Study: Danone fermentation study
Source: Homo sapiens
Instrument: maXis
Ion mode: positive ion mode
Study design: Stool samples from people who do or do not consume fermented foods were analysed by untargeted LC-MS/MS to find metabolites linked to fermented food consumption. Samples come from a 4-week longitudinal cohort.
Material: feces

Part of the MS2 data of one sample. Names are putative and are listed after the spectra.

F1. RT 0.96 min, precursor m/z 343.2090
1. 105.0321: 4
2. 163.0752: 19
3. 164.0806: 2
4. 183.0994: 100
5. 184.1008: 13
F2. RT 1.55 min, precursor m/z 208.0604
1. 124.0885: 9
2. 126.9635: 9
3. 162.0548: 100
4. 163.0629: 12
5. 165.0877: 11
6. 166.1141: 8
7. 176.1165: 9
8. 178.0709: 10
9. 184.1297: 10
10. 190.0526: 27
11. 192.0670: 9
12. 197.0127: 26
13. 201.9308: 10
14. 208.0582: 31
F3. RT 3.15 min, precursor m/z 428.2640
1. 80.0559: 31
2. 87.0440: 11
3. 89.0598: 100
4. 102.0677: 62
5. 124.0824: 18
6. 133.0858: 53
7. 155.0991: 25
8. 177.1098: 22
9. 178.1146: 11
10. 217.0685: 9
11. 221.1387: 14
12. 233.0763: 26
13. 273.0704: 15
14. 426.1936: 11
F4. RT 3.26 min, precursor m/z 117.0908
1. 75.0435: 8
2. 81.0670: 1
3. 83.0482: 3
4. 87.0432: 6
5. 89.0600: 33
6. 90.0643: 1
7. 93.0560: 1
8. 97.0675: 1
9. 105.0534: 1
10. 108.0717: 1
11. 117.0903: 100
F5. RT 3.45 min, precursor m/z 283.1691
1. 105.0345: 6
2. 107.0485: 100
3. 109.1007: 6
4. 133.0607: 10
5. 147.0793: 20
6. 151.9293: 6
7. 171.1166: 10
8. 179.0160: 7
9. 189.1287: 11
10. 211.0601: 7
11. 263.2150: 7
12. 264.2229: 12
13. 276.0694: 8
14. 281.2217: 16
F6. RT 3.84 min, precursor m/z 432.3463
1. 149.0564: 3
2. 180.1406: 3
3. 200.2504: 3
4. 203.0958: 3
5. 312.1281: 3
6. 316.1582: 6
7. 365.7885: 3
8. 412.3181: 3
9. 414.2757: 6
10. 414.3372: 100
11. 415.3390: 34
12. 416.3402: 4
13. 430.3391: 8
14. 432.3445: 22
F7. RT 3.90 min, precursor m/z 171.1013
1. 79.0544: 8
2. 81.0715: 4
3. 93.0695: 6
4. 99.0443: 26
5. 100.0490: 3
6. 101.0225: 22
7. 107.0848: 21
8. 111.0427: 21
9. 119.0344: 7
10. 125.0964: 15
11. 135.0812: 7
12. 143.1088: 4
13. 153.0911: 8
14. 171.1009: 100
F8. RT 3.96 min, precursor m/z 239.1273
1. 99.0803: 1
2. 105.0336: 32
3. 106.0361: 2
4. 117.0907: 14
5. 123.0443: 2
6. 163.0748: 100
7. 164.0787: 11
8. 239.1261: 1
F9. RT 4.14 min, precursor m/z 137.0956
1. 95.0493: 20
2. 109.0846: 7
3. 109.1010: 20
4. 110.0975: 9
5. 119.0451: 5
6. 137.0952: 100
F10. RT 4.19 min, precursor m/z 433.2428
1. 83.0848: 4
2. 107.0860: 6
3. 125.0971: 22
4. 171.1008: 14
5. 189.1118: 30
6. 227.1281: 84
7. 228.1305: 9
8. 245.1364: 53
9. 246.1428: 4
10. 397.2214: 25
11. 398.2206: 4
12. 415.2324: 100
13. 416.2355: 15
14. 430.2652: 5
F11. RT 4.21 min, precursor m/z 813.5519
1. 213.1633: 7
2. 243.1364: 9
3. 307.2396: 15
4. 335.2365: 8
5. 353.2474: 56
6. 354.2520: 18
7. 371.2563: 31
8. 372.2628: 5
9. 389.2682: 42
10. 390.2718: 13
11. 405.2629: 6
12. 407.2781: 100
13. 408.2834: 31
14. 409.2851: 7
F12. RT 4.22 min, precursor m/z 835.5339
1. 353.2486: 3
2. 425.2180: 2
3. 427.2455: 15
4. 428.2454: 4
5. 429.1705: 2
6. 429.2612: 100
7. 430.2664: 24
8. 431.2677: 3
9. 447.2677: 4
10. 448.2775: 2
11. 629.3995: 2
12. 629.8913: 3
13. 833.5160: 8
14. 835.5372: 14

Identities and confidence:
F1 (343.2090): Composition C16H32NaO6+; not identified further. (p = 0.97).
Assigned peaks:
- m/z 183.0994 C8H16NaO3+ loss of C8H16O3
- m/z 163.0752 C10H11O2+ loss of C6H21NaO4
F2 (208.0604): Composition C10H10NO4+; not identified further.
Assigned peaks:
- m/z 208.0582 precursor
- m/z 163.0629 C9H9NO2+•
- m/z 162.0548 C9H8NO2+ loss of CH2O2
F3 (428.2640): Composition C22H38NO7+; not identified further. (p = 0.91).
Assigned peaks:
- m/z 221.1387 C10H21O5+
- m/z 133.0858 C6H13O3+
- m/z 89.0598 C4H9O2+
- m/z 87.0440 C4H7O2+
F4 (117.0908): C6H13O2+; most likely C6H12O2 as [M+H]+. No structure assigned. Class: Fatty Acyls.
Candidates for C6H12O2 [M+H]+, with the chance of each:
- 37% hexanoate, CCCCCC(=O)O
- 7% 4-Methylvaleric acid, CC(C)CCC(=O)O
- 4% 2-Methylvaleric Acid, CCCC(C)C(=O)O
- 3% 2,2-dimethylbutyric acid, CCC(C)(C)C(=O)O
- 3% 2-ethylbutyric acid, CCC(CC)C(=O)O
- 46% none of these
Assigned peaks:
- m/z 117.0903 precursor
- m/z 89.0600 C4H9O2+ loss of C2H4
- m/z 87.0432 C4H7O2+ loss of C2H6
- m/z 83.0482 C5H7O+ loss of CH6O
- m/z 75.0435 C3H7O2+ loss of C3H6
F5 (283.1691): Composition C19H23O2+; not identified further.
Assigned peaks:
- m/z 171.1166 C13H15+ loss of C6H8O2
- m/z 109.1007 C8H13+ loss of C11H10O2
- m/z 107.0485 C7H7O+ loss of C12H16O
F6 (432.3463): Composition C27H46NO3+; not identified further. (p = 0.99).
Assigned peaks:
- m/z 432.3445 precursor
- m/z 414.3372 C27H44NO2+ loss of H2O
F7 (171.1013): C9H15O3+; most likely C9H14O3 as [M+H]+. No structure assigned.
Assigned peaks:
- m/z 171.1009 precursor
- m/z 153.0911 C9H13O2+ loss of H2O
- m/z 135.0812 C9H11O+ loss of 2 H2O
- m/z 125.0964 C8H13O+ loss of CH2O2
- m/z 107.0848 C8H11+ loss of CH2O2 + H2O
- m/z 101.0225 C4H5O3+ loss of C5H10
- m/z 99.0443 C5H7O2+ loss of C4H8O
- m/z 93.0695 C7H9+ loss of C2H6O3
- m/z 79.0544 C6H7+ loss of C3H8O3
F8 (239.1273): C13H19O4+; most likely C13H18O4 as [M+H]+. No structure assigned. Class: Benzene and substituted derivatives.
Candidates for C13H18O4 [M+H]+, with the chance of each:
- 30% 1-(2-hydroxypropoxy)propan-2-yl benzoate, CC(O)COCC(C)OC(=O)c1ccccc1
- 12% 3-(3-hydroxypropoxy)propyl benzoate, O=C(OCCCOCCCO)c1ccccc1
- 6% 2-(2-hydroxypropoxy)propyl benzoate, CC(O)COC(C)COC(=O)c1ccccc1
- 6% 1-(1-hydroxypropan-2-yloxy)propan-2-yl benzoate, CC(CO)OCC(C)OC(=O)c1ccccc1
- 3% 2-(1-hydroxypropan-2-yloxy)propyl benzoate, CC(CO)OC(C)COC(=O)c1ccccc1
- 43% none of these
Assigned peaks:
- m/z 239.1261 precursor
- m/z 163.0748 C10H11O2+ loss of C3H8O2
- m/z 117.0907 C6H13O2+ loss of C7H6O2
- m/z 105.0336 C7H5O+ loss of C6H14O3
F9 (137.0956): Composition C9H13O+; not identified further.
Candidates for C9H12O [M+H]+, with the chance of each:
- 6% 2-[(E)-prop-1-enyl]cyclopent-3-ene-1-carbaldehyde, CC=CC1C=CCC1C=O
- 4% 1-cyclopropylcyclopent-2-ene-1-carbaldehyde, O=CC1(C2CC2)C=CCC1
- 90% none of these
Assigned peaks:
- m/z 137.0952 precursor
- m/z 109.1010 C8H13+ loss of CO
- m/z 95.0493 C6H7O+ loss of C3H6
F10 (433.2428): Ion formula probably C21H37O9+.
Assigned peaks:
- m/z 415.2324 C21H35O8+ loss of H2O
- m/z 397.2214 C21H33O7+ loss of 2 H2O
- m/z 227.1281 C12H19O4+
- m/z 189.1118 C9H17O4+
- m/z 171.1008 C9H15O3+
- m/z 107.0860 C8H11+
- m/z 83.0848 C6H11+
F11 (813.5519): Composition C48H77O10+; not identified further. Class: Steroids and steroid derivatives.
Assigned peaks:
- m/z 407.2781 C24H39O5+
- m/z 405.2629 C24H37O5+
- m/z 389.2682 C24H37O4+
- m/z 371.2563 C24H35O3+
- m/z 353.2474 C24H33O2+
- m/z 335.2365 C24H31O+
- m/z 213.1633 C16H21+
F12 (835.5339): Composition C48H76NaO10+; not identified further. Class: Steroids and steroid derivatives.
